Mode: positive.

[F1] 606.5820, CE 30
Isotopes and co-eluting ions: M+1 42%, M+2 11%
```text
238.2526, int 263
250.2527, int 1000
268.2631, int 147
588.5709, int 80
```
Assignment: The ion is C39H76NO3+. Class: Sphingolipids. Estimated probability 1.00. Eluted at 17.2 min.
Assigned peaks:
238.2526 C16H32N+
250.2527 C17H32N+
268.2631 C17H34NO+
588.5709 C39H74NO2+

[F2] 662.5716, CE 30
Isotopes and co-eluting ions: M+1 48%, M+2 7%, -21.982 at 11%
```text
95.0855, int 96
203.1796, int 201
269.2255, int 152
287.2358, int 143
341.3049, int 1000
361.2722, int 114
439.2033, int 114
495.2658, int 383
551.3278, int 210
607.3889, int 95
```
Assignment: Level 3: DG 18:0_20:4 | C41H72O5 | [M+NH4]+. Chain lengths come from the fragments; sn-positions and double-bond positions are open. Eluted at 17.1 min.
Assigned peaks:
95.0855 C7H11+
203.1796 C15H23+
269.2255 C20H29+
287.2358 C20H31O+
341.3049 C21H41O3+
361.2722 C23H37O3+

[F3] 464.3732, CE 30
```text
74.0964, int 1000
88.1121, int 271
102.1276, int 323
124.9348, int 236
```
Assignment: The ion is C28H50NO4+. Estimated probability 0.92. Eluted at 17.2 min.
Assigned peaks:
74.0964 C4H12N+
88.1121 C5H14N+
102.1276 C6H16N+

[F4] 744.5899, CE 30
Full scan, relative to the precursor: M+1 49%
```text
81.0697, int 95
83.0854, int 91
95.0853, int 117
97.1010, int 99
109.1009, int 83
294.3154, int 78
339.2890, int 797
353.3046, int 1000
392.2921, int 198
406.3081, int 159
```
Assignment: The ion is C42H83NO7P+. Class: Glycerophospholipids. Estimated probability 1.00. Eluted at 17.1 min.
Assigned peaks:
81.0697 C6H9+
83.0854 C6H11+
95.0853 C7H11+
97.1010 C7H13+
109.1009 C8H13+
294.3154 C20H40N+
339.2890 C21H39O3+
353.3046 C22H41O3+
392.2921 C20H43NO4P+
406.3081 C21H45NO4P+

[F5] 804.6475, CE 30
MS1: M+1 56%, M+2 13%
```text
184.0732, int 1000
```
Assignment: Ion C45H91NO8P+, likely [M+H]+ of C45H90NO8P; structure open. Class: Glycerophospholipids. Estimated probability 0.99. Eluted at 17.2 min.
Assigned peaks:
184.0732 C5H15NO4P+

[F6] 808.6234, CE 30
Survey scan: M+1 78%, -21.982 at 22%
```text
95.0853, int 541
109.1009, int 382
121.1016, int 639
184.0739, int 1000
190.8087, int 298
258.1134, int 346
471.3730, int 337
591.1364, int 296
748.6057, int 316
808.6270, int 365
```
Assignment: Formula only (level 4): ion C47H87NO7P+; adduct uncertain. Eluted at 17.2 min.
Assigned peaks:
95.0853 C7H11+
109.1009 C8H13+
121.1016 C9H13+
184.0739 C5H15NO4P+
808.6270 precursor

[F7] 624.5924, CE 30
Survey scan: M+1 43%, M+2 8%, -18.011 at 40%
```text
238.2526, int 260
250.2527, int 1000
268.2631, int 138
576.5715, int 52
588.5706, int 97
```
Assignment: Ion C39H78NO4+, likely [M+H]+ of C39H77NO4; structure open. Estimated probability 0.99. Eluted at 17.2 min.
Assigned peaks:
238.2526 C16H32N+
250.2527 C17H32N+
268.2631 C17H34NO+
576.5715 C38H74NO2+
588.5706 C39H74NO2+

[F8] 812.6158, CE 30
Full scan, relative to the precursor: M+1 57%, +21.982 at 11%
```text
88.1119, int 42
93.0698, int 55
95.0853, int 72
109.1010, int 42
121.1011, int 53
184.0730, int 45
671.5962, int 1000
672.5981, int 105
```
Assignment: [M+H]+ of PE 41:3, C46H86NO8P (rule-based lipid annotation). Eluted at 17.2 min.
Assigned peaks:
88.1119 C5H14N+
93.0698 C7H9+
95.0853 C7H11+
109.1010 C8H13+
121.1011 C9H13+
671.5962 C44H79O4+

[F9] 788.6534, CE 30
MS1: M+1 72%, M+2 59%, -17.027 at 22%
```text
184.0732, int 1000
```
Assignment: ether phosphatidylcholine; PC O-37:1; C45H90NO7P; [M+H]+. Eluted at 17.2 min.
Assigned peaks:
184.0732 C5H15NO4P+

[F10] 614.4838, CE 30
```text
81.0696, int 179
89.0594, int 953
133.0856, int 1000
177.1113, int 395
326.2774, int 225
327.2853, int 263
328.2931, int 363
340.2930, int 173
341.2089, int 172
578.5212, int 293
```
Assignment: Ion C31H68NO10+, likely [M+NH4]+ of C31H64O10; structure open. Class: Organooxygen compounds. Estimated probability 0.95. Eluted at 17.1 min.
Candidates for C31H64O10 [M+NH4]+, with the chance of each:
CCCCCCCCCCCCCOCCOCCOCCOCCOCCOCCOCCOCCOCCO (0.46)
other (0.54)
Assigned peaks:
81.0696 C6H9+
89.0594 C4H9O2+
133.0856 C6H13O3+
177.1113 C8H17O4+

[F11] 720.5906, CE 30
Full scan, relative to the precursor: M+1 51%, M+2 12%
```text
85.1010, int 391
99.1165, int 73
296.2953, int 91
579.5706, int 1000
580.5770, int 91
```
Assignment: The ion is C40H83NO7P+. Class: Glycerophospholipids. Estimated probability 0.98. Eluted at 17.2 min.
Assigned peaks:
85.1010 C6H13+
99.1165 C7H15+
579.5706 C38H75O3+

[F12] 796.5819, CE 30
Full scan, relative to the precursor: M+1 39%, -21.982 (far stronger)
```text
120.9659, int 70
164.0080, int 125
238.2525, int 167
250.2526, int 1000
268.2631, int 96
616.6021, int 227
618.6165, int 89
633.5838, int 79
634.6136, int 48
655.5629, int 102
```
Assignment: Lipid PE 38:1 (C43H84NO8P, [M+Na]+); chains and positions are not fixed. This ion alone may not settle the call. Estimated probability 0.90. Eluted at 17.2 min.
Assigned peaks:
164.0080 C2H8NNaO4P+
238.2525 C16H32N+
250.2526 C17H32N+
268.2631 C17H34NO+
616.6021 C41H78NO2+
655.5629 C41H76NaO4+

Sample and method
Sample origin: Caenorhabditis elegans
Acquired on: Thermo Orbitrap ID-X Tribrid
Run details: medium: NGM plates with OP50, 51 mM NaCl; method: positive mode lipidomics, C18; genotype: wild type; time: day 1 adult; material: whole worms (day 1 adults); chromatography: Reversed phase; Thermo Accucore Vanquish C18+ UHPLC (100 x 2.1mm, 1.5um)
Dataset: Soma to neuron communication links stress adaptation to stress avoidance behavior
